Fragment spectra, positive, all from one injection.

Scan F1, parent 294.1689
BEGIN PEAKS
71.0494=14 "C4H7O+"
99.0440=15 "C5H7O2+"
123.0679=55 "C7H9NO+•"
125.0598=16 "C7H9O2+"
149.0963=14 "C10H13O+"
209.1168=17 "C12H17O3+ (loss of C4H7NO)"
248.1647=23 "C15H22NO2+ (loss of CH2O2)"
271.0327=28
276.1593=100 "C16H22NO3+ (loss of H2O)"
294.1696=71 "precursor"
END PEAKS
Ion formula probably C16H24NO4+. Retention 195 s.

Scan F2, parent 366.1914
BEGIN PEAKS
59.0497=10 "C3H7O+"
135.0442=10 "C8H7O2+"
149.0599=12 "C9H9O2+"
154.1229=20 "C9H16NO+"
165.0548=22 "C9H9O3+"
167.0704=16 "C9H11O3+"
172.1333=33 "C9H18NO2+"
194.0811=14 "C10H12NO3+"
219.0058=14
366.1925=100 "precursor"
END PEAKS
Ion formula probably C19H28NO6+. Retention 230 s.

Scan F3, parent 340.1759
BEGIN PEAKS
81.0702=1
97.1013=3
107.0857=2
125.0962=4 "C8H13O+"
138.0547=1
155.0577=3
170.0813=100 "C8H12NO3+"
171.0850=4
322.1651=16 "C17H24NO5+ (loss of H2O)"
340.1796=5 "precursor"
END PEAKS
Ion formula probably C17H26NO6+. Retention 212 s.

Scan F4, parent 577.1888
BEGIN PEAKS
101.0600=1
137.0597=1
189.0523=4 "C9H10NaO3+"
219.0627=8 "C10H12NaO4+"
220.0342=4
233.0795=1
234.0865=43 "C11H15NaO4+•"
235.0939=17 "C11H16NaO4+"
365.0848=11 "C15H18NaO9+"
577.1896=100 "precursor"
END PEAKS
Likely formula C26H34O13 ([M+Na]+, ion C26H34NaO13+). Likely class: Tannins. Retention 185 s.
Structure candidates for C26H34O13 [M+Na]+, most likely first: COc1cc(C(=O)OCC2OC(Oc3c(OC)cc(CCCO)cc3OC)C(O)C(O)C2O)cc(OC)c1O (in silico) (0.20); none of these (0.80)

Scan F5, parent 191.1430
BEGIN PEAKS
105.0700=35 "C8H9+ (loss of C5H10O)"
107.0856=28 "C8H11+ (loss of C5H8O)"
131.0857=40 "C10H11+ (loss of C3H8O)"
133.1013=96 "C10H13+ (loss of C3H6O)"
135.0806=39 "C9H11O+ (loss of C4H8)"
145.1014=33 "C11H13+ (loss of C2H6O)"
147.1170=27 "C11H15+ (loss of C2H4O)"
149.1326=30 "C11H17+ (loss of C2H2O)"
173.1327=60 "C13H17+ (loss of H2O)"
191.1432=100 "precursor"
END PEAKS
Level 3: related to the [M+H-2H2O]+ ion of Dihydrojasmonic Acid, CCCCCC1C(=O)CCC1CC(=O)O, with +CH2 (+14.0157 Da). That gives C13H19O+. Most simply one more CH2 (methylated form or homolog), position undetermined. Treat the relationship as a lead only. Retention 217 s.

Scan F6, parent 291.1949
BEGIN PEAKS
99.0441=23
109.0648=23 "C7H9O+"
123.0806=24 "C8H11O+"
125.0960=19 "C8H13O+"
145.1012=20 "C11H13+"
149.0961=19 "C10H13O+"
163.1119=69 "C11H15O+"
205.1225=37
273.1848=37 "C18H25O2+ (loss of H2O)"
291.1954=100 "precursor"
END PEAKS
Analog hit: Dihydroartemisinin | CC1CCC2C(C)C(O)OC3OC4(C)CCC1C32OO4 | [M+H-2H2O]+ | delta +42.0470 | +C3H6. That gives C18H27O3+. Treat the relationship as a lead only. Retention 202 s.

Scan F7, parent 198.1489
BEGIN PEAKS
67.0547=3
69.0339=2
71.0495=2
86.0602=75 "C4H8NO+"
95.0856=10 "C7H11+"
98.0601=14 "C5H8NO+"
100.0758=5 "C5H10NO+ (loss of C6H10O)"
128.0706=1
180.1383=2
198.1491=100 "precursor"
END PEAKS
The ion is C11H20NO2+. Likely class: Pyrrolidines. Retention 232 s.

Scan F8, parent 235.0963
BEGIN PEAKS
81.0336=19 "C5H5O+"
117.0699=30 "C9H9+"
145.0648=85 "C10H9O+ (loss of C3H6O3)"
173.0597=100 "C11H9O2+ (loss of C2H6O2)"
175.0755=11 "C11H11O2+ (loss of C2H4O2)"
190.0624=31 "C11H10O3+•"
203.0702=25 "C12H11O3+ (loss of CH4O)"
205.0860=23 "C12H13O3+ (loss of CH2O)"
217.0860=40 "C13H13O3+ (loss of H2O)"
235.0961=20 "precursor"
END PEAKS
The ion is C13H15O4+. Retention 191 s.

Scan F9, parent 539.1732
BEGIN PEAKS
69.0337=3 "C4H5O+"
99.0442=2 "C5H7O2+"
184.0734=3
185.0420=9 "C6H10NaO5+"
233.0789=13 "C11H14NaO4+"
267.0841=4 "C11H16NaO6+"
329.0843=33 "C12H18NaO9+"
477.1714=13 "C22H30NaO10+ (loss of CH2O3)"
479.1537=3 "C21H28NaO11+ (loss of C2H4O2)"
539.1733=100 "precursor"
END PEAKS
Likely formula C23H32O13 ([M+Na]+, ion C23H32NaO13+). Likely class: Saccharolipids. Retention 190 s.
Structure candidates for C23H32O13 [M+Na]+, most likely first: COc1cc(C=CCO)cc(OC)c1OC1OC(COC(=O)CC(C)(O)CC(=O)O)C(O)C(O)C1O (0.44); COC(=O)CCc1ccc(OC)cc1OC1OC(COC(=O)CC(C)(O)CC(=O)O)C(O)C(O)C1O (0.05); none of these (0.51)

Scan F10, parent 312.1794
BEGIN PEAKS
71.0858=38 "C5H11+"
99.0804=41 "C6H11O+"
108.0808=78 "C7H10N+"
150.0914=65 "C9H12NO+"
151.0391=41 "C8H7O3+"
167.1070=23 "C10H15O2+"
168.1018=55 "C9H14NO2+"
196.0971=25 "C10H14NO3+"
266.1748=44 "C15H24NO3+ (loss of CH2O2)"
312.1811=100 "precursor"
END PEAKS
Ion formula probably C16H26NO5+. Retention 204 s.

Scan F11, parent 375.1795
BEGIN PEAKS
131.0492=16 "C9H7O+"
137.0598=100 "C8H9O2+"
151.0392=13 "C8H7O3+"
151.0755=14 "C9H11O2+"
161.0602=15 "C10H9O2+"
163.0754=44 "C10H11O2+"
167.0703=48 "C9H11O3+"
177.0911=34 "C11H13O2+"
193.0859=21 "C11H13O3+"
253.0858=12
END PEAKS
The ion is C21H27O6+. Retention 183 s.
Structure candidates, most likely first: COc1cc(CC(CO)C(CO)Cc2cc(OC)c(O)c(OC)c2)ccc1O as [M+H-H2O]+ (0.18); COc1cc(CC2COCC2Cc2cc(OC)c(O)c(OC)c2)ccc1O as [M+H]+ (in silico) (0.04); none of these (0.78)

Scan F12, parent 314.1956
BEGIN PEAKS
96.0808=37 "C6H10N+"
110.0963=29 "C7H12N+"
111.0808=27 "C7H11O+"
138.0915=49 "C8H12NO+"
144.0810=34 "C10H10N+"
151.0393=53 "C8H7O3+"
156.1017=22 "C8H14NO2+"
283.0949=20
296.1855=40 "C16H26NO4+ (loss of H2O)"
314.1963=100 "precursor"
END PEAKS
The ion is C16H28NO5+. Retention 199 s.

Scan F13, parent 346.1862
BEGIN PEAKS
97.0284=34 "C5H5O2+"
109.1012=23 "C8H13+"
127.0391=30 "C6H7O3+"
144.0656=24 "C6H10NO3+"
156.0654=25 "C7H10NO3+"
172.1332=38 "C9H18NO2+"
173.1175=32 "C9H17O3+"
174.0762=64 "C7H12NO4+"
184.1332=94 "C10H18NO2+"
346.1862=100 "precursor"
END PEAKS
Precursor ion composition C16H28NO7+; no structure assigned. Retention 196 s.

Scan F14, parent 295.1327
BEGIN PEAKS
103.0542=8 "C8H7+"
121.0648=11 "C8H9O+"
131.0492=21 "C9H7O+"
133.0648=56 "C9H9O+"
135.0804=19 "C9H11O+"
137.0597=9 "C8H9O2+"
145.0648=15 "C10H9O+"
151.0754=18 "C9H11O2+"
163.0754=100 "C10H11O2+"
209.1173=11
END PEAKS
The ion is C19H19O3+. Retention 186 s.

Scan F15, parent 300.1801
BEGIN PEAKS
81.0700=12 "C6H9+"
93.0702=14 "C7H9+"
95.0857=13 "C7H11+"
109.1015=14 "C8H13+"
137.0964=24 "C9H13O+"
235.0907=12
264.1596=31 "C15H22NO3+ (loss of 2 H2O)"
282.1726=15
282.2060=12
300.1801=100 "precursor"
END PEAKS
The ion is C15H26NO5+. Retention 217 s.

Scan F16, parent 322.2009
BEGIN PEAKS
101.0597=2
123.0417=11
150.0550=5 "C8H8NO2+"
153.0910=2
206.1177=8 "C12H16NO2+"
223.0943=2
276.1955=5 "C17H26NO2+ (loss of CH2O2)"
304.1904=80 "C18H26NO3+ (loss of H2O)"
305.1943=7
322.2012=100 "precursor"
END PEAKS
Likely formula C18H27NO4 ([M+H]+, ion C18H28NO4+). Retention 190 s.
Structure candidates for C18H27NO4 [M+H]+, most likely first: 7-[5-[(E)-3-oxooct-1-enyl]-1,3-oxazol-4-yl]heptanoic acid, CCCCCC(=O)C=Cc1ocnc1CCCCCCC(=O)O (0.05); 4-(10-carboxydecylamino)benzoic acid, O=C(O)CCCCCCCCCCNc1ccc(C(=O)O)cc1 (0.05); none of these (0.90)

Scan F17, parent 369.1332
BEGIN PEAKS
236.1396=17
269.0805=20 "C16H13O4+"
291.1008=18 "C19H15O3+ (loss of C2H6O3)"
300.0979=16
315.0858=100 "C17H15O6+ (loss of C4H6)"
324.0985=16 "C19H16O5+•"
338.1146=20 "C20H18O5+•"
339.1225=17 "C20H19O5+ (loss of CH2O)"
351.1234=29 "C21H19O5+ (loss of H2O)"
369.1339=39 "precursor"
END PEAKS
The ion is C21H21O6+. Retention 192 s.

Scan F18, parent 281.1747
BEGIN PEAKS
98.9755=34
99.0441=28 "C5H7O2+"
109.0650=24 "C7H9O+"
111.0806=23 "C7H11O+"
123.0806=21 "C8H11O+"
137.0599=83 "C8H9O2+"
210.0730=35
234.1344=23
263.1261=30
281.1724=100 "precursor"
END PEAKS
The ion is C16H25O4+. Retention 185 s.

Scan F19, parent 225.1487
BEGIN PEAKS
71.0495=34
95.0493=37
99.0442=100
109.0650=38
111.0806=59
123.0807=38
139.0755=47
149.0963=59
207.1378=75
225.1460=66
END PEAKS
Unknown. Retention 210 s.

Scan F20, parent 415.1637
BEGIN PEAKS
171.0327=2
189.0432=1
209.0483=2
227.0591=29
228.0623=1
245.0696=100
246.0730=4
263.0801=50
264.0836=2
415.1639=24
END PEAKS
Not annotated. Retention 195 s.

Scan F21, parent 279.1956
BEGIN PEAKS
71.0495=20 "C4H7O+"
81.0701=27 "C6H9+"
107.0857=25 "C8H11+"
109.0649=100 "C7H9O+"
111.0806=38 "C7H11O+"
125.0963=20 "C8H13O+"
127.1117=41 "C8H15O+"
163.1118=17 "C11H15O+"
175.1120=36 "C12H15O+"
260.2009=51
END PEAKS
The ion is C17H27O3+. Retention 229 s.

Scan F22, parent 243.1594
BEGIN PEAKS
57.0340=13 "C3H5O+"
59.0497=12 "C3H7O+"
67.0546=17 "C5H7+"
81.0701=55 "C6H9+"
83.0858=27 "C6H11+"
93.0700=19 "C7H9+"
123.1170=100 "C9H15+"
133.1013=36 "C10H13+"
187.1330=40 "C10H19O3+ (loss of C3H4O)"
243.1566=26 "precursor"
END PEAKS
Likely formula C13H22O4 ([M+H]+, ion C13H23O4+). Retention 211 s.

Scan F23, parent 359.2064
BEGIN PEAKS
55.0548=36 "C4H7+"
69.0703=46 "C5H9+"
83.0857=100 "C6H11+"
97.1013=27 "C7H13+"
111.0806=41 "C7H11O+"
125.0961=29 "C8H13O+"
143.0704=63 "C7H11O3+"
175.0969=36 "C8H15O4+"
231.1225=25 "C11H19O5+"
359.2090=25 "precursor"
END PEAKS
Ion formula probably C18H31O7+. Retention 231 s.
Structure candidates for C18H30O7 [M+H]+, most likely first: 9-[(8-carboxyoctanoyl)oxy]-9-oxononanoic acid, O=C(O)CCCCCCCC(=O)OC(=O)CCCCCCCC(=O)O (0.16); none of these (0.84)

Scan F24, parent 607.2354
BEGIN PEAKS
89.0599=24 "C4H9O2+"
95.0104=14 "C3H4NaO2+"
113.0210=9 "C3H6NaO3+"
185.0415=26 "C6H10NaO5+"
217.0842=23 "C11H14NaO3+"
234.0862=97 "C11H15NaO4+•"
249.0624=16
395.1326=33
419.1573=23
607.2339=100 "precursor"
END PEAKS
Likely formula C28H40O13 ([M+Na]+, ion C28H40NaO13+). Likely class: Lignan glycosides. Retention 195 s.
Structure candidates for C28H40O13 [M+Na]+, most likely first: COc1cc(C(OC2OC(CO)C(O)C(O)C2O)C(C)Oc2c(OC)cc(CCCO)cc2OC)cc(OC)c1O (in silico) (0.08); COc1cc(CCCO)cc(OC)c1OC(CO)Cc1cc(OC)c(OC2OC(CO)C(O)C(O)C2O)c(OC)c1 (0.04); none of these (0.88)

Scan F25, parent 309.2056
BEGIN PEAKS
93.0700=70 "C7H9+"
99.0442=89 "C5H7O2+"
105.0336=92 "C7H5O+"
107.0856=75 "C8H11+"
109.0649=70 "C7H9O+"
121.1013=100 "C9H13+"
123.0806=80 "C8H11O+"
125.0962=86 "C8H13O+"
290.2114=74
291.1955=84 "C18H27O3+ (loss of H2O)"
END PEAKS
The ion is C18H29O4+. Retention 207 s.

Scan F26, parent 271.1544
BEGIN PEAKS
57.0341=15 "C3H5O+"
67.0546=21 "C5H7+"
81.0701=27 "C6H9+"
91.0543=25 "C7H7+"
93.0700=19 "C7H9+"
105.0701=19 "C8H9+"
107.0856=26 "C8H11+"
109.1014=55 "C8H13+"
133.1013=100 "C10H13+"
151.1120=62 "C10H15O+"
END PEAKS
The ion is C14H23O5+. Retention 226 s.

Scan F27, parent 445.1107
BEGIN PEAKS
93.0700=20 "C7H9+"
95.0494=19 "C6H7O+"
97.0648=19 "C6H9O+"
123.0805=20 "C8H11O+"
139.0754=12 "C8H11O2+"
176.0446=21 "C8H9NaO3+•"
217.0472=26 "C10H10NaO4+"
220.0342=100 "C9H9NaO5+•"
248.0657=12 "C11H13NaO5+•"
445.1082=78 "precursor"
END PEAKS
Likely formula C20H22O10 ([M+Na]+, ion C20H22NaO10+). Retention 200 s.
Structure candidates for C20H22O10 [M+Na]+, most likely first: COc1cc(C(=O)C(CO)Oc2c(OC)cc(C(=O)O)cc2OC)cc(OC)c1O (0.49); none of these (0.51)

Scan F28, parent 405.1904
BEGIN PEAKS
107.0491=6 "C7H7O+"
131.0492=7 "C9H7O+"
133.0648=4 "C9H9O+"
151.0754=4
161.0598=9 "C10H9O2+"
163.0754=18 "C10H11O2+"
167.0703=100 "C9H11O3+"
168.0736=5
181.0860=6 "C10H13O3+"
193.0860=23 "C11H13O3+"
END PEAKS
The ion is C22H29O7+. Retention 187 s.

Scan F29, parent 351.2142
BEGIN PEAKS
99.0440=3 "C5H7O2+"
107.0856=2 "C8H11+"
125.0961=4 "C8H13O+"
149.0960=2 "C10H13O+"
183.1018=2 "C10H15O3+"
189.1271=2 "C13H17O+"
251.1249=3
333.1671=3
333.2063=4 "C20H29O4+ (loss of H2O)"
351.2151=100 "precursor"
END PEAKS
The ion is C20H31O5+. Retention 194 s.

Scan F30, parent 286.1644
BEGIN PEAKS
114.0550=19 "C5H8NO2+"
137.0961=35 "C9H13O+"
154.1227=17 "C9H16NO+"
172.1332=40 "C9H18NO2+"
224.1646=25 "C13H22NO2+ (loss of CH2O3)"
226.1440=16 "C12H20NO3+ (loss of C2H4O2)"
242.1751=42 "C13H24NO3+ (loss of CO2)"
250.1436=25 "C14H20NO3+ (loss of 2 H2O)"
268.1540=24 "C14H22NO4+ (loss of H2O)"
286.1645=100 "precursor"
END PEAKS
The ion is C14H24NO5+. Retention 201 s.

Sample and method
Acquired on: Q Exactive
This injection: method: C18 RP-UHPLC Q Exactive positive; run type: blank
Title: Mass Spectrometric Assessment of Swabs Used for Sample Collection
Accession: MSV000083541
